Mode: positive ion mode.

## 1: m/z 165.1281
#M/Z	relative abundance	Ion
165.128	1.00	precursor
163.112	0.07
163.075	0.05
148.120	0.02
147.117	0.19	C11H15+
147.081	0.02
142.967	0.02
137.133	0.02	C10H17+
137.096	0.05	C9H13O+
123.117	0.03	C9H15+
123.081	0.08	C8H11O+
121.101	0.11	C9H13+
119.086	0.09	C9H11+
109.102	0.05	C8H13+
109.065	0.04	C7H9O+
107.086	0.08	C8H11+
105.070	0.08	C8H9+
105.034	0.03
97.065	0.06	C6H9O+
95.086	0.07	C7H11+
93.070	0.06	C7H9+
91.055	0.03	C7H7+
84.960	0.09
83.050	0.04	C5H7O+
81.071	0.07	C6H9+
79.055	0.03	C6H7+
69.071	0.02	C5H9+
67.055	0.03	C5H7+
Assignment: Ion formula C11H17O+; adduct and structure open. Likely class: Organooxygen compounds. Estimated probability 1.00. It comes off at 8.2 min.

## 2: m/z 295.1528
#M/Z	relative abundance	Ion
295.152	1.00	precursor
293.174	0.06
293.154	0.06
293.137	0.04
277.180	0.04
277.143	0.05	C14H22NaO4+
263.128	0.06
237.127	0.05
235.148	0.04
235.133	0.08	C14H19O3+
235.112	0.04
233.117	0.06
217.122	0.06	C14H17O2+
203.107	0.06	C13H15O2+
191.107	0.05	C12H15O2+
189.091	0.04	C12H13O2+
187.112	0.05	C13H15O+
175.112	0.06	C12H15O+
173.096	0.05	C12H13O+
161.096	0.06	C11H13O+
159.117	0.04	C12H15+
157.101	0.04	C12H13+
145.101	0.05	C11H13+
133.101	0.05	C10H13+
123.081	0.04	C8H11O+
119.086	0.05	C9H11+
107.086	0.05	C8H11+
95.086	0.04	C7H11+
Assignment: C14H24NaO5+; most likely C14H24O5 as [M+Na]+. No structure assigned. This ion alone may not settle the call. Estimated probability 0.92. It comes off at 8.2 min.

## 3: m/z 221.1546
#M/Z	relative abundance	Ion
221.154	1.00	precursor
219.138	0.21
203.143	0.17	C14H19O+
189.112	0.12
185.133	0.10	C14H17+
177.128	0.19	C12H17O+
175.148	0.35	C13H19+
165.091	0.12	C10H13O2+
163.112	0.14	C11H15O+
161.133	0.17	C12H17+
161.096	0.25	C11H13O+
159.117	0.21	C12H15+
149.096	0.10	C10H13O+
147.117	0.15	C11H15+
147.081	0.12	C10H11O+
145.101	0.15	C11H13+
135.081	0.10	C9H11O+
133.101	0.26	C10H13+
131.086	0.11	C10H11+
123.081	0.14	C8H11O+
121.101	0.12	C9H13+
119.086	0.27	C9H11+
111.044	0.24	C6H7O2+
107.086	0.15	C8H11+
105.070	0.14	C8H9+
95.086	0.17	C7H11+
93.070	0.11	C7H9+
81.071	0.16	C6H9+
Assignment: Ion formula C14H21O2+; adduct and structure open. Estimated probability 1.00. It comes off at 8.2 min.

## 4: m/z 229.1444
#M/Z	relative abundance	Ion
229.144	0.25	precursor
211.169	0.16
211.133	0.22	C12H19O3+
193.159	0.44
193.122	0.89	C12H17O2+
175.148	0.87
171.117	0.14
169.101	0.13
165.127	0.33	C11H17O+
157.101	0.12	C12H13+
151.148	0.12	C11H19+
149.133	0.12	C11H17+
147.117	0.52	C11H15+
137.096	0.13	C9H13O+
133.101	0.31	C10H13+
123.117	0.12	C9H15+
119.086	0.22	C9H11+
111.081	0.13	C7H11O+
109.102	0.64	C8H13+
105.070	0.12	C8H9+
97.102	0.32	C7H13+
95.086	1.00	C7H11+
93.070	0.15	C7H9+
83.086	0.44	C6H11+
81.070	0.45	C6H9+
69.071	0.22	C5H9+
67.055	0.29	C5H7+
55.055	0.18	C4H7+
Assignment: Ion formula C12H21O4+; adduct and structure open. Estimated probability 1.00. It comes off at 8.2 min.

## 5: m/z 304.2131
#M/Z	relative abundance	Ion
287.164	0.21
285.149	0.20
273.112	0.17
269.175	0.44	C15H25O4+
259.169	0.16
257.154	0.17
255.159	1.00	C14H23O4+
245.117	0.34
243.138	0.33
243.102	0.22
237.149	0.58	C14H21O3+
229.122	0.20
223.169	0.55	C14H23O2+
219.138	0.24	C14H19O2+
209.154	0.22	C13H21O2+
201.128	0.23	C14H17O+
201.091	0.18
199.112	0.17
191.143	0.38	C13H19O+
187.112	0.18	C13H15O+
183.117	0.17
173.133	0.58	C13H17+
171.117	0.20	C13H15+
167.143	0.20	C11H19O+
157.101	0.17	C12H13+
126.022	0.17
107.086	0.19	C8H11+
95.086	0.21	C7H11+
Assignment: C15H30NO5+; most likely C15H26O5 as [M+NH4]+. No structure assigned. Estimated probability 1.00. It comes off at 8.2 min.

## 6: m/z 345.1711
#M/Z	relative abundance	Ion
345.169	1.00	precursor
343.190	0.21
343.153	0.23
327.160	0.22	C20H23O4+
303.159	0.20	C18H23O4+
299.164	0.17	C19H23O3+
287.128	0.60	C17H19O4+
285.149	0.39	C18H21O3+
285.112	0.14	C17H17O4+
279.159	0.13	C16H23O4+
271.133	0.14	C17H19O3+
267.138	0.20	C18H19O2+
261.112	0.19	C15H17O4+
259.133	0.24	C16H19O3+
257.154	0.15	C17H21O2+
253.122	0.13	C17H17O2+
247.133	0.27	C15H19O3+
243.138	0.14	C16H19O2+
241.122	0.18	C16H17O2+
239.143	0.14	C17H19O+
229.122	0.19	C15H17O2+
227.107	0.14	C15H15O2+
225.128	0.14	C16H17O+
219.138	0.21	C14H19O2+
219.102	0.17	C13H15O3+
211.112	0.14	C15H15O+
201.127	0.29	C14H17O+
199.112	0.13	C14H15O+
Assignment: Ion formula C20H25O5+; adduct and structure open. Estimated probability 0.99. It comes off at 8.2 min.

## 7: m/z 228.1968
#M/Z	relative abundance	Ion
228.196	0.25	precursor
211.169	0.16	C13H23O2+
211.133	0.12
193.159	0.47	C13H21O+
193.122	0.46
176.152	0.12
175.148	0.89	C13H19+
169.101	0.13
165.127	0.17	C11H17O+
151.148	0.15	C11H19+
149.133	0.16	C11H17+
147.117	0.34	C11H15+
133.101	0.25	C10H13+
123.117	0.15	C9H15+
121.101	0.15	C9H13+
119.086	0.19	C9H11+
111.081	0.13	C7H11O+
109.102	0.74	C8H13+
107.086	0.14	C8H11+
97.102	0.28	C7H13+
97.065	0.14	C6H9O+
95.086	1.00	C7H11+
93.070	0.15	C7H9+
83.086	0.47	C6H11+
81.070	0.40	C6H9+
69.071	0.21	C5H9+
67.055	0.25	C5H7+
55.055	0.15	C4H7+
Assignment: Ion formula C13H26NO2+; adduct and structure open. Likely class: Fatty Acyls. Estimated probability 1.00. It comes off at 8.2 min.

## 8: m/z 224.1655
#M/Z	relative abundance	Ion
224.164	0.85	precursor
206.154	0.46	C13H20NO+
197.154	0.39
194.126	0.06
193.122	1.00	C12H17O2+
179.143	0.07
175.112	0.34	C12H15O+
165.127	0.36	C11H17O+
164.107	0.09	C10H14NO+
163.112	0.06
161.132	0.15	C12H17+
149.096	0.08	C10H13O+
147.117	0.91	C11H15+
133.101	0.08	C10H13+
131.086	0.13	C10H11+
125.096	0.11
121.101	0.11	C9H13+
119.086	0.13	C9H11+
111.044	0.10
109.102	0.07	C8H13+
107.086	0.14	C8H11+
105.070	0.17	C8H9+
97.065	0.10	C6H9O+
95.086	0.14	C7H11+
93.070	0.08	C7H9+
91.055	0.07	C7H7+
81.070	0.09	C6H9+
57.034	0.11	C3H5O+
Assignment: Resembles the [M+H]+ spectrum of Methyl jasmonate (CCC=CCC1C(=O)CCC1CC(=O)OC, m/z 225.1485); the precursor differs by +HN -O. So [M+H]+ of C13H21NO2. The scaffold is a hypothesis. It comes off at 8.2 min.

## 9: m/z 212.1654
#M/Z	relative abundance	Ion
212.164	1.00	precursor
195.138	0.07	C12H19O2+
194.154	0.25	C12H20NO+
193.122	0.44
184.170	0.15	C11H22NO+
169.122	0.35	C10H17O2+
167.143	0.18	C11H19O+
166.159	0.63	C11H20N+
165.127	0.23	C11H17O+
159.117	0.08	C12H15+
158.027	0.09
151.112	0.08	C10H15O+
149.133	0.47	C11H17+
147.117	0.17	C11H15+
141.000	0.11
133.101	0.09	C10H13+
121.101	0.10	C9H13+
111.081	0.09	C7H11O+
109.102	0.10	C8H13+
107.086	0.15	C8H11+
97.065	0.13	C6H9O+
95.086	0.12	C7H11+
93.070	0.18	C7H9+
83.086	0.24	C6H11+
81.070	0.20	C6H9+
69.071	0.19	C5H9+
67.055	0.11	C5H7+
57.071	0.08	C4H9+
Assignment: Ion formula C12H22NO2+; adduct and structure open. Estimated probability 1.00. It comes off at 8.2 min.

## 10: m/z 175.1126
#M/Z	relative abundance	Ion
175.112	1.00	precursor
173.133	0.23
173.096	0.17
173.060	0.02
159.117	0.02
159.081	0.03	C11H11O+
157.101	0.08	C12H13+
149.096	0.03	C10H13O+
149.023	0.05
147.117	0.13	C11H15+
147.081	0.12	C10H11O+
145.101	0.09	C11H13+
145.065	0.03	C10H9O+
135.080	0.02	C9H11O+
133.101	0.14	C10H13+
133.065	0.04	C9H9O+
132.089	0.02
131.086	0.25	C10H11+
129.070	0.04	C10H9+
121.101	0.02	C9H13+
119.086	0.16	C9H11+
117.070	0.05	C9H9+
107.086	0.03	C8H11+
105.070	0.14	C8H9+
95.086	0.02	C7H11+
93.070	0.04	C7H9+
91.055	0.07	C7H7+
81.070	0.02	C6H9+
Assignment: Ion formula C12H15O+; adduct and structure open. Estimated probability 0.99. It comes off at 8.3 min.

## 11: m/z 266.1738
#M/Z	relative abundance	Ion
266.173	1.00	precursor
249.149	0.09
247.133	0.06
235.133	0.06
234.112	0.07
233.117	0.08
221.132	0.05
219.138	0.05
207.138	0.05	C13H19O2+
207.117	0.04
207.102	0.08
205.122	0.10
205.086	0.06
191.107	0.06
187.112	0.06
177.091	0.06
165.091	0.05	C10H13O2+
161.096	0.05	C11H13O+
159.117	0.05	C12H15+
149.096	0.05	C10H13O+
145.101	0.05	C11H13+
135.081	0.04	C9H11O+
133.101	0.06	C10H13+
125.060	0.04	C7H9O2+
123.081	0.05	C8H11O+
119.086	0.05	C9H11+
107.086	0.04	C8H11+
59.050	0.14	C3H7O+
Assignment: Ion formula C13H25NNaO3+; adduct and structure open. This ion alone may not settle the call. Estimated probability 0.97. It comes off at 8.3 min.

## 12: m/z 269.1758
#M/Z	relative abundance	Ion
269.174	0.18	precursor
267.175	0.28
267.138	0.18
251.164	0.49	C15H23O3+
241.122	0.17
227.107	0.16
225.128	0.17
223.148	0.14
223.112	0.13
211.148	0.15
211.112	0.27
211.076	0.14
210.157	0.12
209.154	1.00	C13H21O2+
209.133	0.25
209.118	0.14	C12H17O3+
209.096	0.26
197.133	0.17	C15H17+
197.096	0.12
195.117	0.14
191.143	0.16	C13H19O+
183.117	0.17	C14H15+
169.101	0.14	C13H13+
166.050	0.29
149.096	0.13	C10H13O+
133.101	0.14	C10H13+
121.101	0.14	C9H13+
107.086	0.15	C8H11+
Assignment: Ion formula C15H25O4+; adduct and structure open. Estimated probability 0.97. It comes off at 8.3 min.
Chance of each structure for C15H24O4 [M+H]+: Deoxydihydro-artemisinin, CC1CCC2C(C)C(O)OC3OC4(C)CCC1C32O4: 13%; CCCC1C(=O)C(C)C(=O)C(C(=O)OC)C1CCC: 5%; CCCC1C(=O)C(C)C(CCC)C(C(=O)OC)C1=O: 3%; none of these: 79%

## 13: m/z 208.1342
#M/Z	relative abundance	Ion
208.133	1.00	precursor
206.154	0.02
191.143	0.03
189.128	0.03
181.101	0.02
165.127	0.02	C11H17O+
163.112	0.02	C11H15O+
161.133	0.02
161.096	0.02	C11H13O+
149.133	0.03	C11H17+
149.096	0.05	C10H13O+
149.060	0.02	C9H9O2+
147.117	0.05	C11H15+
147.081	0.04	C10H11O+
137.096	0.03	C9H13O+
135.117	0.03	C10H15+
135.081	0.02	C9H11O+
133.101	0.04	C10H13+
125.060	0.03	C7H9O2+
121.101	0.03	C9H13+
119.086	0.04	C9H11+
111.044	0.03	C6H7O2+
109.065	0.02	C7H9O+
107.086	0.04	C8H11+
105.070	0.02	C8H9+
95.086	0.02	C7H11+
93.070	0.02	C7H9+
84.960	0.04
Assignment: Ion formula C12H18NO2+; adduct and structure open. Estimated probability 1.00. It comes off at 8.3 min.

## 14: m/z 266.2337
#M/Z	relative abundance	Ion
249.206	0.14	C13H29O4+
249.149	0.09
247.169	0.07
247.133	0.08
237.128	0.06
235.133	0.07
233.117	0.09
223.112	0.07
207.102	0.09
205.123	0.11
205.086	0.10
191.107	0.10
187.112	0.08
177.091	0.08
173.154	0.19	C10H21O2+
161.096	0.06
149.096	0.07
145.101	0.07
135.081	0.06
133.101	0.06	C10H13+
123.081	0.06	C8H11O+
121.101	0.06	C9H13+
119.086	0.08	C9H11+
117.091	0.06	C6H13O2+
115.112	0.18	C7H15O+
107.086	0.07	C8H11+
59.050	1.00	C3H7O+
57.071	0.12	C4H9+
Assignment: C13H32NO4+; most likely C13H28O4 as [M+NH4]+. No structure assigned. Estimated probability 0.99. It comes off at 8.3 min.

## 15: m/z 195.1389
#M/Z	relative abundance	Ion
195.138	0.36	precursor
193.159	0.13
193.123	0.49
177.127	0.11	C12H17O+
175.112	0.12
165.128	0.17	C11H17O+
163.112	0.73	C11H15O+
149.096	0.19	C10H13O+
148.120	0.22
147.117	0.41	C11H15+
145.101	0.43	C11H13+
137.096	0.14	C9H13O+
135.117	0.87	C10H15+
135.081	0.28	C9H11O+
133.101	0.18	C10H13+
121.101	1.00	C9H13+
119.086	0.32	C9H11+
113.964	0.18
107.086	0.33	C8H11+
105.070	0.17	C8H9+
97.065	0.11	C6H9O+
95.086	0.17	C7H11+
93.070	0.34	C7H9+
91.055	0.12	C7H7+
85.065	0.21	C5H9O+
81.071	0.42	C6H9+
79.055	0.30	C6H7+
67.055	0.59	C5H7+
Assignment: Ion formula C12H19O2+; adduct and structure open. Estimated probability 1.00. It comes off at 8.3 min.

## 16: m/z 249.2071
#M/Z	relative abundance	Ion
191.107	0.06
189.091	0.06
173.154	0.05	C10H21O2+
161.096	0.06
115.112	0.08	C7H15O+
59.050	1.00	C3H7O+
57.071	0.13	C4H9+
Assignment: C13H29O4+; most likely C13H28O4 as [M+H]+. No structure assigned. Estimated probability 0.95. It comes off at 8.3 min.

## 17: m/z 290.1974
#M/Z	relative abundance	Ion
273.169	0.12	C14H25O5+
242.147	0.10
241.143	0.90	C13H21O4+
231.138	0.07
231.102	0.08
229.123	0.10
223.133	0.12	C13H19O3+
210.121	0.07
209.117	0.59	C12H17O3+
203.107	0.06
196.141	0.09
195.138	0.70	C12H19O2+
191.107	0.21	C12H15O2+
187.112	0.08	C13H15O+
185.096	0.06
171.117	0.06	C13H15+
164.115	0.10
163.112	1.00	C11H15O+
145.101	0.17	C11H13+
143.070	0.06	C7H11O3+
135.117	0.18	C10H15+
125.060	0.28	C7H9O2+
121.101	0.12	C9H13+
119.086	0.07	C9H11+
111.044	0.30	C6H7O2+
85.065	0.10	C5H9O+
81.070	0.06	C6H9+
67.055	0.06	C5H7+
Assignment: Ion formula C14H28NO5+; adduct and structure open. Estimated probability 1.00. It comes off at 8.3 min.

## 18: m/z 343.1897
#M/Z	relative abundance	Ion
343.189	0.52	precursor
341.174	0.09
311.128	0.06
299.163	0.09	C12H28O6P+
297.149	0.09
285.149	0.07
283.133	0.13	C11H24O6P+
265.122	0.07	C11H22O5P+
255.138	0.09	C10H24O5P+
244.103	0.08
243.099	1.00	C8H20O6P+
229.122	0.06
211.112	0.07
199.073	0.23	C6H16O5P+
187.037	0.08	C4H12O6P+
173.096	0.06	C12H13O+
169.026	0.06	C4H10O5P+
143.010	0.62	C2H8O5P+
125.000	0.22	C2H6O4P+
101.097	0.43	C6H13O+
98.985	0.48	H4O4P+
95.086	0.09	C7H11+
89.060	0.07	C4H9O2+
83.086	0.30	C6H11+
81.070	0.07	C6H9+
59.050	0.07	C3H7O+
57.071	0.76	C4H9+
55.055	0.29	C4H7+
Assignment: C14H32O7P+; most likely C14H31O7P as [M+H]+. No structure assigned. Estimated probability 0.92. It comes off at 8.3 min.
Chance of each structure for C14H31O7P [M+H]+: bis(2-butoxyethyl) 2-hydroxyethyl phosphate, CCCCOCCOP(=O)(OCCO)OCCOCCCC: 30%; CCCCOCCOCCOP(=O)(O)OCCOCCCC (in silico): 11%; none of these: 59%

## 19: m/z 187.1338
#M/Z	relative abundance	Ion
187.133	0.32	precursor
185.133	0.08
185.096	0.04
169.122	0.11	C10H17O2+
159.117	0.07
159.081	0.06
151.112	0.10	C10H15O+
145.101	0.06
143.086	0.04
141.127	0.06	C9H17O+
133.101	0.37	C10H13+
131.086	0.04
124.120	0.10
123.117	1.00	C9H15+
111.081	0.08	C7H11O+
109.102	0.07	C8H13+
107.086	0.04	C8H11+
105.070	0.05	C8H9+
97.102	0.05	C7H13+
93.070	0.15	C7H9+
83.086	0.24	C6H11+
81.070	0.36	C6H9+
71.050	0.07	C4H7O+
67.055	0.10	C5H7+
59.050	0.07	C3H7O+
55.055	0.04	C4H7+
Assignment: Ion formula C10H19O3+; adduct and structure open. Estimated probability 1.00. It comes off at 8.3 min.

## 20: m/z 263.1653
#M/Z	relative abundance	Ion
263.164	1.00	precursor
261.149	0.15
245.154	0.12	C16H21O2+
231.102	0.13
223.131	0.11
221.154	0.46	C14H21O2+
219.138	0.10	C14H19O2+
217.122	0.11	C14H17O2+
205.122	0.14	C13H17O2+
205.086	0.10	C12H13O3+
203.143	0.19	C14H19O+
203.107	0.28	C13H15O2+
189.128	0.10	C13H17O+
189.091	0.17	C12H13O2+
187.112	0.14	C13H15O+
185.133	0.12	C14H17+
175.112	0.11	C12H15O+
163.112	0.14	C11H15O+
161.096	0.14	C11H13O+
159.117	0.16	C12H15+
157.101	0.12	C12H13+
149.096	0.13	C10H13O+
147.081	0.12	C10H11O+
145.101	0.20	C11H13+
133.101	0.12	C10H13+
121.101	0.10	C9H13+
119.086	0.13	C9H11+
95.050	0.16	C6H7O+
Assignment: Ion formula C16H23O3+; adduct and structure open. Estimated probability 1.00. It comes off at 8.3 min.

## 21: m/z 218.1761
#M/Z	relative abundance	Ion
201.149	0.14	C11H21O3+
188.136	0.10
187.133	1.00	C10H19O3+
170.126	0.05
169.122	0.42	C10H17O2+
159.117	0.05
157.101	0.05
151.112	0.08	C10H15O+
141.127	0.05	C9H17O+
133.101	0.22	C10H13+
124.120	0.05
123.117	0.50	C9H15+
93.070	0.05	C7H9+
83.086	0.07	C6H11+
81.070	0.10	C6H9+
Assignment: C11H24NO3+; most likely C11H20O3 as [M+NH4]+. No structure assigned. Estimated probability 0.99. It comes off at 8.3 min.

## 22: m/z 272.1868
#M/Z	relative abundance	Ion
270.315	0.08
257.175	0.10
255.159	0.19	C14H23O4+
239.164	0.10
225.149	1.00	C13H21O3+
213.128	0.09
213.091	0.07
211.148	0.05
211.112	0.07
207.138	0.25	C13H19O2+
199.112	0.05
197.154	0.27	C12H21O2+
197.133	0.05
195.138	0.23	C12H19O2+
189.127	0.05	C13H17O+
185.133	0.04
185.096	0.05
183.117	0.05	C14H15+
179.143	0.05	C12H19O+
175.148	0.04	C13H19+
171.117	0.07	C13H15+
161.132	0.06	C12H17+
157.101	0.06	C12H13+
145.101	0.04	C11H13+
133.101	0.05	C10H13+
119.086	0.04	C9H11+
95.086	0.05	C7H11+
95.050	0.08	C6H7O+
Assignment: Ion formula C14H26NO4+; adduct and structure open. Estimated probability 0.97. It comes off at 8.4 min.

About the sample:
Listed for the study as a whole: Synechococcus, environmental samples
Instrument: Q Exactive HF-X
Preparation in this study: Solid-phase extracted (PPL) marine DOM samples; LC-MS/MS on Q Exactive HF-X, positive ionisation, MS2 acquisition.
Method: positive mode, MS2, Q Exactive HF-X
Study: DOM Interlab-LCMS 2021 - lab 18
Keywords: DOM, Interlab LCMS
